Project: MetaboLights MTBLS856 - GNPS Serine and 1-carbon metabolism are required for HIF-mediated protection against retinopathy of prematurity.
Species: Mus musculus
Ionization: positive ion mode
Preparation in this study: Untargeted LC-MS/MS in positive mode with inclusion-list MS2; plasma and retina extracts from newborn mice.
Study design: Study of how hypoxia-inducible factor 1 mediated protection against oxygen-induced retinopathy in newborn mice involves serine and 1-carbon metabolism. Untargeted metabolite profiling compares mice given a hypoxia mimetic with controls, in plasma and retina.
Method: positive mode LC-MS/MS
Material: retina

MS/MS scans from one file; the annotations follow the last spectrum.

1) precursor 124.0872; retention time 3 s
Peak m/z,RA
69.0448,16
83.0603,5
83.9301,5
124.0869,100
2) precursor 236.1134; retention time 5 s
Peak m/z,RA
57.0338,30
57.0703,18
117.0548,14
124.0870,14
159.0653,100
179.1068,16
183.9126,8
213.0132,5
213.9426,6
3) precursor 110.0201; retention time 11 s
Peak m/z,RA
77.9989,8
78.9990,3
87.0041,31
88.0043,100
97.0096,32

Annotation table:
1 (124.0872): The ion is C6H10N3+. Estimated probability 0.99.
Fragment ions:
  124.0869 C6H10N3+ precursor
  83.0603 C4H7N2+ (loss of C2H3N)
  69.0448 C3H5N2+ (loss of C3H5N)
2 (236.1134): C9H18NO6+; most likely C9H14O6 as [M+NH4]+. No structure assigned. Estimated probability 1.00.
Candidates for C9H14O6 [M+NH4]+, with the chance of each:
  triacetin, CC(=O)OCC(COC(C)=O)OC(C)=O (0.30)
  1,1-diacetyloxypropan-2-yl acetate, CC(=O)OC(C)C(OC(C)=O)OC(C)=O (0.22)
  3,3-diacetyloxypropyl acetate, CC(=O)OCCC(OC(C)=O)OC(C)=O (0.07)
  (5-acetyloxy-1,4-dioxan-2-yl)methyl acetate, CC(=O)OCC1COC(OC(C)=O)CO1 (0.04)
  2,2-diacetyloxypropyl acetate, CC(=O)OCC(C)(OC(C)=O)OC(C)=O (0.03)
  none of these (0.34)
Fragment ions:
  159.0653 C7H11O4+ (loss of C2H7NO2)
  117.0548 C5H9O3+
  57.0703 C4H9+
  57.0338 C3H5O+
3 (110.0201): No confident match or formula.
